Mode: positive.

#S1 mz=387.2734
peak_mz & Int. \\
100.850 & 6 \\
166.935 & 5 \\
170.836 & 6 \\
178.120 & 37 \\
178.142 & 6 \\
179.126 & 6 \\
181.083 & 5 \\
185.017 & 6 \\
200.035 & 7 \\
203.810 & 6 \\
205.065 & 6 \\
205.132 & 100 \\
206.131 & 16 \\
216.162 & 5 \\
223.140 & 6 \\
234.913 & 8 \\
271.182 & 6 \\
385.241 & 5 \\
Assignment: The ion is C20H36N4NaO2+. (p = 0.98). It comes off at 4.0 min.
Peak formulas, by exact mass: m/z 178.120 C9H17NNaO+; m/z 205.132 C10H18N2NaO+ (loss of C10H18N2O); m/z 223.140 C10H20N2NaO2+ (loss of C10H16N2); m/z 271.182 C17H23N2O+ (loss of C3H13N2NaO)

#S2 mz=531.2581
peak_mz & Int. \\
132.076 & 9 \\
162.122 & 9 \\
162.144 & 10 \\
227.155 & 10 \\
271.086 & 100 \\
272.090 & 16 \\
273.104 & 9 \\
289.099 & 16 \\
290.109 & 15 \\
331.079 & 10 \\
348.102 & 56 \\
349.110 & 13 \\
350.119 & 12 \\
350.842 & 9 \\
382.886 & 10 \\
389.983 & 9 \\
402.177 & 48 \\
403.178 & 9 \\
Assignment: Level 4: C33H33F3N2O | [M+H]+. It comes off at 4.1 min.
Peak formulas, by exact mass: m/z 271.086 C18H11N2O+; m/z 273.104 C18H13N2O+; m/z 289.099 C23H13+; m/z 348.102 C22H13F3N+ (loss of C11H21NO); m/z 350.119 C22H15F3N+ (loss of C11H19NO)

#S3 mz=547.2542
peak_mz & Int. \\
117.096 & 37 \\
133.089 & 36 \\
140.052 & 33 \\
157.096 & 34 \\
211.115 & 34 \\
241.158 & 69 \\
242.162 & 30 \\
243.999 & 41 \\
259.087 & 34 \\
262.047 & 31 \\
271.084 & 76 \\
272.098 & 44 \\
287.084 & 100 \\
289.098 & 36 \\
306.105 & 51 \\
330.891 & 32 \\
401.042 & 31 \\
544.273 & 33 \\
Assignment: Formula only (level 4): C33H33F3N2O2, [M+H]+. It comes off at 4.7 min.

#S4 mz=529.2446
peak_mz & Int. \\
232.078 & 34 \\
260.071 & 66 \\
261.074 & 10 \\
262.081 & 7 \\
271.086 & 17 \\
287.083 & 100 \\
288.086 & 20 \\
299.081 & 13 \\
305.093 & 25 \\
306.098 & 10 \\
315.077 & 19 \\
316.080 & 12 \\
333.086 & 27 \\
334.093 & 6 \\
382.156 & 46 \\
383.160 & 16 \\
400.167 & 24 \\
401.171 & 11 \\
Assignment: C30H33N4O5+; most likely C30H32N4O5 as [M+H]+. No structure assigned. (p = 0.93). It comes off at 5.3 min.
Peak formulas, by exact mass: m/z 232.078 C16H10NO+; m/z 260.071 C17H10NO2+; m/z 262.081 C12H12N3O4+; m/z 305.093 C18H13N2O3+; m/z 333.086 C19H13N2O4+ (loss of C11H20N2O)

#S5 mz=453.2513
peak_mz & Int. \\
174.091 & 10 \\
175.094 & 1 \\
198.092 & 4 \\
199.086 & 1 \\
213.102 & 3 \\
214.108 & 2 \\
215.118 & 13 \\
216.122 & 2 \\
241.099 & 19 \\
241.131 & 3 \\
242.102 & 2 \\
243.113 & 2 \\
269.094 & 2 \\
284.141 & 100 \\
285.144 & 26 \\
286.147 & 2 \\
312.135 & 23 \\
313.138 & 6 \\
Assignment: The ion is C25H33N4O4+. (p = 0.98). It comes off at 5.5 min.
Peak formulas, by exact mass: m/z 174.091 C11H12NO+; m/z 198.092 C13H12NO+; m/z 215.118 C13H15N2O+; m/z 241.099 C14H13N2O2+; m/z 284.141 C16H18N3O2+ (loss of C9H15NO2); m/z 312.135 C17H18N3O3+ (loss of C8H15NO)

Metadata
Acquired on: maXis
Sample metadata: material: natural product library compound MLS001141389; method: Bruker maXis qTOF, positive ESI, C18 reversed phase LC-MS/MS; run type: standard
Data set: NIH Natural Products Library
MassIVE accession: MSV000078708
